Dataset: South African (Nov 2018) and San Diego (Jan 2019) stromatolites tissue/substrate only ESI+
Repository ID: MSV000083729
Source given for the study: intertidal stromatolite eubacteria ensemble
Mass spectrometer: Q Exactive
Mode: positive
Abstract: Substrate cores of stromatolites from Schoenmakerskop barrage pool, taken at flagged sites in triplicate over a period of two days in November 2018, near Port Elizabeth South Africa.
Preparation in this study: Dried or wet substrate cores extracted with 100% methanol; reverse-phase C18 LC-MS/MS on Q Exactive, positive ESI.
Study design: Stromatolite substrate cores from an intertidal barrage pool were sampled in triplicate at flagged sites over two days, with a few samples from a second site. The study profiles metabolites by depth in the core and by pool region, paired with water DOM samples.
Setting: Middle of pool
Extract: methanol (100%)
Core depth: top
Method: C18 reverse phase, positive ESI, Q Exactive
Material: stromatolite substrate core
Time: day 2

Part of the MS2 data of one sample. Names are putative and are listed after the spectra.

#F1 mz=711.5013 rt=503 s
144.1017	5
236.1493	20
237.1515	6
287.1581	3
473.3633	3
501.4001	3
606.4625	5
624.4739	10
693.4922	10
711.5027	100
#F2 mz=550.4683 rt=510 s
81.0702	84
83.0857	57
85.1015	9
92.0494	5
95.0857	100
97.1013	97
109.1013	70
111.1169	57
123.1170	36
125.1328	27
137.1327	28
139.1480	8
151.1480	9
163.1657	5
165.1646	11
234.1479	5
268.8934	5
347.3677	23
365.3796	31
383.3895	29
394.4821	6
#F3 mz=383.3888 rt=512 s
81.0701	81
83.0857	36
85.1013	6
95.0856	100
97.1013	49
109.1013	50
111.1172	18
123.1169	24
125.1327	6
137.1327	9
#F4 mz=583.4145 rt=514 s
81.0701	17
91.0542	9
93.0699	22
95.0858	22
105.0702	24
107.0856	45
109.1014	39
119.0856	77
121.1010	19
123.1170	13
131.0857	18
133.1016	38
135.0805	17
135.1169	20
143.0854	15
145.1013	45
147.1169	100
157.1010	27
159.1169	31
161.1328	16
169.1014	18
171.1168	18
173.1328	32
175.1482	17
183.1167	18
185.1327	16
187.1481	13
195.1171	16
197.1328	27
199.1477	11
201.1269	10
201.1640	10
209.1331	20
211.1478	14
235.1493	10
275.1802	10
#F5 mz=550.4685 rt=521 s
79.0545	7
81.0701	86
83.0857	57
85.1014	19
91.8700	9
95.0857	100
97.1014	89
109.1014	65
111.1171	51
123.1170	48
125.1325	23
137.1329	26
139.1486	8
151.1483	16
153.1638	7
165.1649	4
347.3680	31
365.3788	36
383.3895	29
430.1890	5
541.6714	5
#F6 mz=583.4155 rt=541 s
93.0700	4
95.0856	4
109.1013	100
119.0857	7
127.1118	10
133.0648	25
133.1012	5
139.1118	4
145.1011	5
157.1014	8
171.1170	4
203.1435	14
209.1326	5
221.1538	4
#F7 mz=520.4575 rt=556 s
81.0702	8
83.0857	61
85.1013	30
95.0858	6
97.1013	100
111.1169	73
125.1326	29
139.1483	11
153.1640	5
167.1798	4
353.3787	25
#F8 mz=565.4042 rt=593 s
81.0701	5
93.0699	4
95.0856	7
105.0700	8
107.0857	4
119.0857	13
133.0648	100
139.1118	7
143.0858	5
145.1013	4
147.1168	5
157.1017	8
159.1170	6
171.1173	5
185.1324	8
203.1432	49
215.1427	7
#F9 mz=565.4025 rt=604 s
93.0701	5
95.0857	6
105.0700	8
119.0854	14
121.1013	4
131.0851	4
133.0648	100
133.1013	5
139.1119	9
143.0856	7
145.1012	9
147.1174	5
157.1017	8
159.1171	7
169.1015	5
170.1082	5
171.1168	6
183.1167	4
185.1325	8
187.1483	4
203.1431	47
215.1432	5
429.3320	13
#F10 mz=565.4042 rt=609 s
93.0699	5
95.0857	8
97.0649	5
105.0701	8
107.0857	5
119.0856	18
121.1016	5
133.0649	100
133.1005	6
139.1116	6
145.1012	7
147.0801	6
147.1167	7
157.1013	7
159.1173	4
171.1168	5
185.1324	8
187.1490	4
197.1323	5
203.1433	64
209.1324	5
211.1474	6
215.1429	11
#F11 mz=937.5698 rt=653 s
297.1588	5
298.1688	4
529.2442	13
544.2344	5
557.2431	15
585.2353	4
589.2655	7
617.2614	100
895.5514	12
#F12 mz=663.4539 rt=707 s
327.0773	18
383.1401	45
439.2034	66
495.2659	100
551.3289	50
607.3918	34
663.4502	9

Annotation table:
F1 (711.5013): No annotation.
F2 (550.4683): C30H64NO7+; most likely C30H60O7 as [M+NH4]+. No structure assigned. Class: Fatty Acyls. (p = 0.97).
Assigned peaks: 81.0702 = C6H9+; 83.0857 = C6H11+; 85.1015 = C6H13+; 95.0857 = C7H11+; 97.1013 = C7H13+; 109.1013 = C8H13+; 111.1169 = C8H15+; 123.1170 = C9H15+; 125.1328 = C9H17+; 137.1327 = C10H17+; 139.1480 = C10H19+; 151.1480 = C11H19+; 165.1646 = C12H21+; 383.3895 = C25H51O2+
F3 (383.3888): Composition C25H51O2+; not identified further.
Assigned peaks: 81.0701 = C6H9+; 83.0857 = C6H11+; 85.1013 = C6H13+; 95.0856 = C7H11+; 97.1013 = C7H13+; 109.1013 = C8H13+; 111.1172 = C8H15+; 123.1169 = C9H15+; 125.1327 = C9H17+; 137.1327 = C10H17+
F4 (583.4145): Level 3: related to the [M+H]+ ion of Astaxanthin, CC(C=CC=C(C)C=CC1C(C)C(=O)C(=O)CC1(C)C)=CC=CC=C(C)C=CC=C(C)C=CC1C(C)C(=O)C(=O)CC1(C)C, with +H2 -O (-13.9793 Da). That gives C40H54O3 ([M+H]+). Probably a carbonyl reduced to CH2; the site is not known. The scaffold is a hypothesis.
Assigned peaks: 81.0701 = C6H9+; 93.0699 = C7H9+; 95.0858 = C7H11+; 105.0702 = C8H9+; 107.0856 = C8H11+; 109.1014 = C8H13+; 119.0856 = C9H11+; 121.1010 = C9H13+; 123.1170 = C9H15+; 131.0857 = C10H11+; 133.1016 = C10H13+; 135.0805 = C9H11O+; 135.1169 = C10H15+; 143.0854 = C11H11+; 145.1013 = C11H13+; 147.1169 = C11H15+; 157.1010 = C12H13+; 159.1169 = C12H15+; 161.1328 = C12H17+; 169.1014 = C13H13+; 171.1168 = C13H15+; 173.1328 = C13H17+; 175.1482 = C13H19+; 183.1167 = C14H15+; 185.1327 = C14H17+; 187.1481 = C14H19+; 195.1171 = C15H15+; 197.1328 = C15H17+; 201.1269 = C14H17O+; 209.1331 = C16H17+; 211.1478 = C16H19+
F5 (550.4685): C30H64NO7+; most likely C30H60O7 as [M+NH4]+. No structure assigned. Class: Fatty Acyls. (p = 0.97).
Assigned peaks: 79.0545 = C6H7+; 81.0701 = C6H9+; 83.0857 = C6H11+; 85.1014 = C6H13+; 95.0857 = C7H11+; 97.1014 = C7H13+; 109.1014 = C8H13+; 111.1171 = C8H15+; 123.1170 = C9H15+; 125.1325 = C9H17+; 137.1329 = C10H17+; 139.1486 = C10H19+; 151.1483 = C11H19+; 153.1638 = C11H21+; 165.1649 = C12H21+; 383.3895 = C25H51O2+
F6 (583.4155): Composition C40H55O3+; not identified further. Class: Prenol lipids.
Assigned peaks: 93.0700 = C7H9+; 95.0856 = C7H11+; 109.1013 = C8H13+; 119.0857 = C9H11+; 127.1118 = C8H15O+; 133.0648 = C9H9O+; 133.1012 = C10H13+; 139.1118 = C9H15O+; 145.1011 = C11H13+; 157.1014 = C12H13+; 171.1170 = C13H15+; 203.1435 = C14H19O+; 209.1326 = C16H17+; 221.1538 = C14H21O2+
F7 (520.4575): C29H62NO6+; most likely C29H58O6 as [M+NH4]+. No structure assigned.
Assigned peaks: 81.0702 = C6H9+; 83.0857 = C6H11+; 85.1013 = C6H13+; 95.0858 = C7H11+; 97.1013 = C7H13+; 111.1169 = C8H15+; 125.1326 = C9H17+; 139.1483 = C10H19+; 153.1640 = C11H21+; 167.1798 = C12H23+; 353.3787 = C24H49O+
F8 (565.4042): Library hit: Canthaxanthin (Euglenanone); C40H52O2; [M+H]+; CC(C=CC=C(C)C=CC1=C(C)C(=O)CCC1(C)C)=CC=CC=C(C)C=CC=C(C)C=CC1=C(C)C(=O)CCC1(C)C. Compound class: Lipids and lipid-like molecules > Prenol lipids.
Assigned peaks: 81.0701 = C6H9+; 93.0699 = C7H9+; 95.0856 = C7H11+; 105.0700 = C8H9+; 107.0857 = C8H11+; 119.0857 = C9H11+; 133.0648 = C9H9O+; 139.1118 = C9H15O+ from *C1=C(C)C(=O)CCC1(C)C; 143.0858 = C11H11+; 145.1013 = C11H13+; 147.1168 = C11H15+; 157.1017 = C12H13+; 159.1170 = C12H15+; 171.1173 = C13H15+; 185.1324 = C14H17+; 203.1432 = C14H19O+ from *C=C(C)C=CC1=C(C)C(=O)CCC1(C)C; 215.1427 = C15H19O+
F9 (565.4025): Tentative: Canthaxanthin (Euglenanone) (C40H52O2, [M+H]+), C(C)(C=CC=C(C)C=CC1=C(C)C(=O)CCC1(C)C)=CC=CC=C(C)C=CC=C(C)C=CC1=C(C)C(=O)CCC1(C)C, or a close isomer.
Assigned peaks: 93.0701 = C7H9+; 95.0857 = C7H11+; 105.0700 = C8H9+; 119.0854 = C9H11+; 121.1013 = C9H13+; 131.0851 = C10H11+; 133.0648 = C9H9O+; 133.1013 = C10H13+; 139.1119 = C9H15O+; 143.0856 = C11H11+; 145.1012 = C11H13+; 147.1174 = C11H15+; 157.1017 = C12H13+; 159.1171 = C12H15+; 169.1015 = C13H13+; 171.1168 = C13H15+; 183.1167 = C14H15+; 185.1325 = C14H17+; 187.1483 = C14H19+; 203.1431 = C14H19O+; 215.1432 = C15H19O+
F10 (565.4042): Level 2: Canthaxanthin (Euglenanone) | C40H52O2 | [M+H]+ | CC(C=CC=C(C)C=CC1=C(C)C(=O)CCC1(C)C)=CC=CC=C(C)C=CC=C(C)C=CC1=C(C)C(=O)CCC1(C)C.
Assigned peaks: 93.0699 = C7H9+; 95.0857 = C7H11+; 97.0649 = C6H9O+; 105.0701 = C8H9+; 107.0857 = C8H11+; 119.0856 = C9H11+; 121.1016 = C9H13+; 133.0649 = C9H9O+; 133.1005 = C10H13+; 139.1116 = C9H15O+ from *C1=C(C)C(=O)CCC1(C)C; 145.1012 = C11H13+; 147.0801 = C10H11O+; 147.1167 = C11H15+; 157.1013 = C12H13+; 159.1173 = C12H15+; 171.1168 = C13H15+; 185.1324 = C14H17+; 187.1490 = C14H19+; 197.1323 = C15H17+; 203.1433 = C14H19O+ from *C=C(C)C=CC1=C(C)C(=O)CCC1(C)C; 209.1324 = C16H17+; 211.1474 = C16H19+; 215.1429 = C15H19O+
F11 (937.5698): Unassigned.
F12 (663.4539): Level 2: Tris(2,4-di-tert-butylphenyl)phosphate | C42H63O4P | [M+H]+ | CC(C)(C)c1ccc(OP(=O)(Oc2ccc(C(C)(C)C)cc2C(C)(C)C)Oc2ccc(C(C)(C)C)cc2C(C)(C)C)c(C(C)(C)C)c1.
Assigned peaks: 383.1401 = C22H24O4P+; 439.2034 = C26H32O4P+; 495.2659 = C30H40O4P+; 551.3289 = C34H48O4P+; 607.3918 = C38H56O4P+ (C4H8 lost); 663.4502 = C42H64O4P+ (precursor)
